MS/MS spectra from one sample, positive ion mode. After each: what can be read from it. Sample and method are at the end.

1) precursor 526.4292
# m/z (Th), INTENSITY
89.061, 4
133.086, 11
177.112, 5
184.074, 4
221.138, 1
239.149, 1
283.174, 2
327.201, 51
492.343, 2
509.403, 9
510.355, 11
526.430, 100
Likely formula C27H56O8 ([M+NH4]+, ion C27H60NO8+). Retention 2.0 min.
Peak formulas, by exact mass: m/z 327.201 C14H31O8+ (loss of C13H29N); m/z 509.403 C27H57O8+ (loss of NH3); m/z 526.430 C27H60NO8+ (precursor)

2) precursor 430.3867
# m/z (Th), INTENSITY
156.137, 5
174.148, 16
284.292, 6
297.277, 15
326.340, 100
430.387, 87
Likely formula C25H51NO4 ([M+H]+, ion C25H52NO4+). Retention 4.4 min.
Peak formulas, by exact mass: m/z 156.137 C9H18NO+; m/z 174.148 C9H20NO2+; m/z 284.292 C18H38NO+ (loss of C7H14O3); m/z 297.277 C19H37O2+ (loss of C6H15NO2); m/z 326.340 C21H44NO+ (loss of C4H8O3); m/z 430.387 C25H52NO4+ (precursor)

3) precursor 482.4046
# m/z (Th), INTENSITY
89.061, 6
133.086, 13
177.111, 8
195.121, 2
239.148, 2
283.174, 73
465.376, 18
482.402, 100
Likely formula C25H52O7 ([M+NH4]+, ion C25H56NO7+). Retention 2.0 min.
Structure candidates for C25H52O7 [M+NH4]+, most likely first: 22% CCCCCCCCCCCCCOCCOCCOCCOCCOCCOCCO; 10% CCCCCCCCCCCC(C)OCCOCCOCCOCCOCCOCCO (in silico); 68% other
Peak formulas, by exact mass: m/z 283.174 C12H27O7+ (loss of C13H29N); m/z 465.376 C25H53O7+ (loss of NH3); m/z 482.402 C25H56NO7+ (precursor)

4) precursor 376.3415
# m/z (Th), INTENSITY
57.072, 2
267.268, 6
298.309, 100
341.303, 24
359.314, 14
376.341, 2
The ion is C21H46NO4+. Retention 3.8 min.
Peak formulas, by exact mass: m/z 267.268 C18H35O+ (loss of C3H11NO3); m/z 298.309 C19H40NO+ (loss of C2H6O3); m/z 341.303 C21H41O3+ (loss of H2O + NH3); m/z 359.314 C21H43O4+ (loss of NH3); m/z 376.341 C21H46NO4+ (precursor)

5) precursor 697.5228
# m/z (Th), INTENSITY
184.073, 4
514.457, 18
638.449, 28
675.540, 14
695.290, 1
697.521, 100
Lipid SM 32:1;O2 (C37H75N2O6P, [M+Na]+); chains and positions are not fixed. Retention 5.2 min.
Peak formulas, by exact mass: m/z 638.449 C34H66NNaO6P+ (loss of C3H9N); m/z 697.521 C37H75N2NaO6P+ (precursor)

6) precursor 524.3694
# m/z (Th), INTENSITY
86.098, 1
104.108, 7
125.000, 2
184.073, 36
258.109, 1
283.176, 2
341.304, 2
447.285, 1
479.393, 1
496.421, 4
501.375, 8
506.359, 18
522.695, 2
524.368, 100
lysophosphatidylcholine; LPC 18:0; C26H54NO7P; [M+H]+. Retention 2.5 min.
Peak formulas, by exact mass: m/z 104.108 C5H14NO+; m/z 125.000 C2H6O4P+; m/z 184.073 C5H15NO4P+; m/z 341.304 C21H41O3+ (loss of C5H14NO4P); m/z 506.359 C26H53NO6P+ (loss of H2O); m/z 524.368 C26H55NO7P+ (precursor)

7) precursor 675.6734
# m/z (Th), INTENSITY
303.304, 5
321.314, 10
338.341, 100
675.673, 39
The ion is C44H87N2O2+. Likely class: Fatty Acyls. Retention 4.5 min.
Peak formulas, by exact mass: m/z 303.304 C22H39+; m/z 321.314 C22H41O+; m/z 338.341 C22H44NO+; m/z 675.673 C44H87N2O2+ (precursor)

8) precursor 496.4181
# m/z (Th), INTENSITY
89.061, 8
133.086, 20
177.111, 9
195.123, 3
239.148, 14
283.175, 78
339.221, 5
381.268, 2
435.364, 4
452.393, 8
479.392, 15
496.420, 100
Likely formula C26H54O7 ([M+NH4]+, ion C26H58NO7+). Likely class: Organooxygen compounds. Retention 2.5 min.
Structure candidates for C26H54O7 [M+NH4]+, most likely first: 30% 3,6,9,12,15,18-Hexaoxadotriacontan-1-ol, CCCCCCCCCCCCCCOCCOCCOCCOCCOCCOCCO; 7% CCCCCCCCCCCCC(C)OCCOCCOCCOCCOCCOCCO (in silico); 63% other
Peak formulas, by exact mass: m/z 239.148 C10H23O6+; m/z 283.175 C12H27O7+; m/z 435.364 C24H51O6+ (loss of C2H7NO); m/z 479.392 C26H55O7+ (loss of NH3); m/z 496.420 C26H58NO7+ (precursor)

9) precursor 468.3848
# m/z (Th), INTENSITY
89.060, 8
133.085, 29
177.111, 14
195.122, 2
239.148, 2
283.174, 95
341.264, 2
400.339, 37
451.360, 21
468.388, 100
The ion is C24H54NO7+. Likely class: Organooxygen compounds. Retention 1.6 min.
Peak formulas, by exact mass: m/z 283.174 C12H27O7+ (loss of C12H27N); m/z 400.339 C23H46NO4+ (loss of CH8O3); m/z 451.360 C24H51O7+ (loss of NH3); m/z 468.388 C24H54NO7+ (precursor)

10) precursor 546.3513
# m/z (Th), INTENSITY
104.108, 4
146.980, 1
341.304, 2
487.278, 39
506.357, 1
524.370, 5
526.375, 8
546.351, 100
C26H54NO7P, [M+Na]+: LPC 18:0 or an isomer (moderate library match). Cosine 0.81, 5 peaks. Retention 2.5 min.
Peak formulas, by exact mass: m/z 104.108 C5H14NO+; m/z 146.980 C2H5NaO4P+; m/z 341.304 C21H41O3+; m/z 487.278 C23H45NaO7P+ (loss of C3H9N); m/z 546.351 C26H54NNaO7P+ (precursor)

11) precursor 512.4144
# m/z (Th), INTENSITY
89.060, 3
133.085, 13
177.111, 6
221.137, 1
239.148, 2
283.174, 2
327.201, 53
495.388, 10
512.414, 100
Likely formula C26H54O8 ([M+NH4]+, ion C26H58NO8+). Likely class: Organooxygen compounds. Retention 1.6 min.
Structure candidates for C26H54O8 [M+NH4]+, most likely first: 18% Dodecylheptaglycol, CCCCCCCCCCCCOCCOCCOCCOCCOCCOCCOCCO; 7% CCCCCCCCCCC(C)OCCOCCOCCOCCOCCOCCOCCO (in silico); 6% CCCCCCCC(CCCC)OCCOCCOCCOCCOCCOCCOCCO; 69% other
Peak formulas, by exact mass: m/z 89.060 C4H9O2+; m/z 133.085 C6H13O3+; m/z 177.111 C8H17O4+; m/z 327.201 C14H31O8+ (loss of C12H27N); m/z 495.388 C26H55O8+ (loss of NH3); m/z 512.414 C26H58NO8+ (precursor)

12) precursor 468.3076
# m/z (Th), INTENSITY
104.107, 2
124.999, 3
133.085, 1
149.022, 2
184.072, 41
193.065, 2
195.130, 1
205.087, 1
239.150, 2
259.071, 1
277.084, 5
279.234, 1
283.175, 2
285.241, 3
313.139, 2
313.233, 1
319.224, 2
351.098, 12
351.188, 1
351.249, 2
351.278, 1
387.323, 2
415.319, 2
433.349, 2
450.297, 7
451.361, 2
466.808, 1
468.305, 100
Level 3: LPC 14:0 | C22H46NO7P | [M+H]+. Retention 1.1 min.
Peak formulas, by exact mass: m/z 104.107 C5H14NO+; m/z 124.999 C2H6O4P+; m/z 149.022 C8H5O3+; m/z 184.072 C5H15NO4P+; m/z 285.241 C17H33O3+ (loss of C5H14NO4P); m/z 313.139 C12H26O7P+ (loss of C10H21N); m/z 319.224 C20H31O3+ (loss of C2H16NO4P); m/z 450.297 C22H45NO6P+ (loss of H2O); m/z 468.305 C22H47NO7P+ (precursor)

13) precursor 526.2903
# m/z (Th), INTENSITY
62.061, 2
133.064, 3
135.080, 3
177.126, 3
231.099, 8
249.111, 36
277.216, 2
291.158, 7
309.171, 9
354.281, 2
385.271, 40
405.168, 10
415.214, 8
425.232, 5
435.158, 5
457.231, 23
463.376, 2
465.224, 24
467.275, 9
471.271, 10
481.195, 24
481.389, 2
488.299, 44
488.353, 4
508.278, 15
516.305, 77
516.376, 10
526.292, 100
Level 3: LPE 22:6 | C27H44NO7P | [M+H]+. Retention 1.3 min.
Peak formulas, by exact mass: m/z 249.111 C14H17O4+; m/z 291.158 C17H23O4+; m/z 457.231 C23H38O7P+ (loss of C4H7N); m/z 508.278 C27H43NO6P+ (loss of H2O); m/z 526.292 C27H45NO7P+ (precursor)

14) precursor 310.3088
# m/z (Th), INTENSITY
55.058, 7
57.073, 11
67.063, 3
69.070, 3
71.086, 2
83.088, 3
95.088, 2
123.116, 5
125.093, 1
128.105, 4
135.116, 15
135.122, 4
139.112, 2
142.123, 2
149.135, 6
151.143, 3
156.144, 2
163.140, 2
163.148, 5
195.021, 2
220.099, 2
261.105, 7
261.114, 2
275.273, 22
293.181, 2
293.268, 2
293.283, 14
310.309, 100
The ion is C20H40NO+. Retention 3.6 min.
Peak formulas, by exact mass: m/z 69.070 C5H9+; m/z 71.086 C5H11+; m/z 123.116 C9H15+ (loss of C11H25NO); m/z 135.116 C10H15+ (loss of C10H25NO); m/z 139.112 C9H15O+ (loss of C11H25N); m/z 142.123 C8H16NO+ (loss of C12H24); m/z 163.148 C12H19+ (loss of C8H21NO); m/z 275.273 C20H35+ (loss of H2O + NH3); m/z 293.283 C20H37O+ (loss of NH3); m/z 310.309 C20H40NO+ (precursor)

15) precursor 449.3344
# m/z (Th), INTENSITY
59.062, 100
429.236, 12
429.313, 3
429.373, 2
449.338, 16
No annotation. Retention 5.0 min.

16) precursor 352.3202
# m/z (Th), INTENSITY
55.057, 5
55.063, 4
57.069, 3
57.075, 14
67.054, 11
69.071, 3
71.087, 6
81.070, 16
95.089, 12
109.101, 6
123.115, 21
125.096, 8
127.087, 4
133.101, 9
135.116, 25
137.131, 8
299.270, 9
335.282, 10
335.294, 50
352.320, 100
The ion is C22H42NO2+. Retention 2.1 min.
Peak formulas, by exact mass: m/z 57.069 C4H9+; m/z 67.054 C5H7+; m/z 81.070 C6H9+; m/z 109.101 C8H13+; m/z 123.115 C9H15+; m/z 125.096 C8H13O+; m/z 133.101 C10H13+; m/z 135.116 C10H15+; m/z 137.131 C10H17+; m/z 335.294 C22H39O2+ (loss of NH3); m/z 352.320 C22H42NO2+ (precursor)

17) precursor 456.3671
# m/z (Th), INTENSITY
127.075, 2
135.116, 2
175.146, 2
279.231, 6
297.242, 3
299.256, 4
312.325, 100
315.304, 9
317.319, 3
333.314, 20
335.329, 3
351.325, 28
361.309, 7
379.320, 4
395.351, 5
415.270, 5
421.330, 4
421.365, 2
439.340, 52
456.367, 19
Tentative composition C26H50NO5+. Retention 4.0 min.
Peak formulas, by exact mass: m/z 279.231 C18H31O2+ (loss of C8H19NO3); m/z 312.325 C20H42NO+ (loss of C6H8O4); m/z 315.304 C23H39+ (loss of C3H11NO5); m/z 333.314 C23H41O+ (loss of C3H9NO4); m/z 351.325 C23H43O2+ (loss of C3H7NO3); m/z 361.309 C24H41O2+ (loss of C2H9NO3); m/z 379.320 C24H43O3+ (loss of C2H7NO2); m/z 395.351 C25H47O3+ (loss of CH3NO2); m/z 421.330 C26H45O4+ (loss of H2O + NH3); m/z 439.340 C26H47O5+ (loss of NH3); m/z 456.367 C26H50NO5+ (precursor)

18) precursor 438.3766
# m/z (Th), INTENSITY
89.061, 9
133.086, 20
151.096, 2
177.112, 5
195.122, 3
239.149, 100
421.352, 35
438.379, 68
Likely formula C23H48O6 ([M+NH4]+, ion C23H52NO6+). Likely class: Organooxygen compounds. Retention 2.1 min.
Structure candidates for C23H48O6 [M+NH4]+, most likely first: 20% 2-[2-[2-[2-(2-tridecoxyethoxy)ethoxy]ethoxy]ethoxy]ethanol, CCCCCCCCCCCCCOCCOCCOCCOCCOCCO; 8% CCCCCCCCCCCC(C)OCCOCCOCCOCCOCCO (in silico); 3% CC(C)CC(C)CCCC(C)CCOCCOCCOCCOCCOCCO; 69% other
Peak formulas, by exact mass: m/z 239.149 C10H23O6+ (loss of C13H29N); m/z 421.352 C23H49O6+ (loss of NH3); m/z 438.379 C23H52NO6+ (precursor)

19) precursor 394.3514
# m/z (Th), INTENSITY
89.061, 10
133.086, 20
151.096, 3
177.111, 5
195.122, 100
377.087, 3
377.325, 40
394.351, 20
Likely formula C21H44O5 ([M+NH4]+, ion C21H48NO5+). Retention 2.2 min.
Structure candidates for C21H44O5 [M+NH4]+, most likely first: 26% 2-[2-[2-(2-tridecoxyethoxy)ethoxy]ethoxy]ethanol, CCCCCCCCCCCCCOCCOCCOCCOCCO; 3% 2-[2-[2-[2-(11-methyldodecoxy)ethoxy]ethoxy]ethoxy]ethanol, CC(C)CCCCCCCCCCOCCOCCOCCOCCO; 71% other
Peak formulas, by exact mass: m/z 195.122 C8H19O5+ (loss of C13H29N); m/z 377.325 C21H45O5+ (loss of NH3); m/z 394.351 C21H48NO5+ (precursor)

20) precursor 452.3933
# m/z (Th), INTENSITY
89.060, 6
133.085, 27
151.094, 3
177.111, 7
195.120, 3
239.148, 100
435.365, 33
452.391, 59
Likely formula C24H50O6 ([M+NH4]+, ion C24H54NO6+). Likely class: Organooxygen compounds. Retention 2.6 min.
Structure candidates for C24H50O6 [M+NH4]+, most likely first: 43% CCCCCCCCCCCCCCOCCOCCOCCOCCOCCO; 5% CCCCCCCCCCCCC(C)OCCOCCOCCOCCOCCO (in silico); 52% other
Peak formulas, by exact mass: m/z 239.148 C10H23O6+; m/z 435.365 C24H51O6+ (loss of NH3); m/z 452.391 C24H54NO6+ (precursor)

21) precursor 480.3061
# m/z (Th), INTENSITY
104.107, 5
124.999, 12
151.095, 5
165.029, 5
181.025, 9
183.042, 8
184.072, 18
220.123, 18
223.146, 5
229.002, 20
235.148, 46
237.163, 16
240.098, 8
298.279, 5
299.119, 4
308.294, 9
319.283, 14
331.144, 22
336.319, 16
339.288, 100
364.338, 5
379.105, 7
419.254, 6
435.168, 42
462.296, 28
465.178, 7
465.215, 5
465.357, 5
The ion is C23H47NO7P+. Likely class: Glycerophospholipids. Retention 1.9 min.
Peak formulas, by exact mass: m/z 104.107 C5H14NO+; m/z 124.999 C2H6O4P+; m/z 151.095 C6H15O4+; m/z 181.025 C5H10O5P+; m/z 183.042 C5H12O5P+; m/z 184.072 C5H15NO4P+; m/z 235.148 C18H19+; m/z 237.163 C18H21+; m/z 240.098 C8H19NO5P+; m/z 308.294 C20H38NO+ (loss of C3H9O6P); m/z 319.283 C18H39O4+ (loss of C5H8NO3P); m/z 339.288 C21H39O3+ (loss of C2H8NO4P); m/z 419.254 C21H40O6P+ (loss of C2H7NO); m/z 462.296 C23H45NO6P+ (loss of H2O)

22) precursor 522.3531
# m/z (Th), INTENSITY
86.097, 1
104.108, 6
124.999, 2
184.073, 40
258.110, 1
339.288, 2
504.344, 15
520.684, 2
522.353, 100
LPC 18:1, C26H52NO7P, [M+H]+; lysophosphatidylcholine by its class-specific fragments. Retention 1.8 min.
Peak formulas, by exact mass: m/z 104.108 C5H14NO+; m/z 124.999 C2H6O4P+; m/z 184.073 C5H15NO4P+; m/z 339.288 C21H39O3+ (loss of C5H14NO4P); m/z 504.344 C26H51NO6P+ (loss of H2O); m/z 522.353 C26H53NO7P+ (precursor)

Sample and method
Source: Homo sapiens
Material: plasma
Project: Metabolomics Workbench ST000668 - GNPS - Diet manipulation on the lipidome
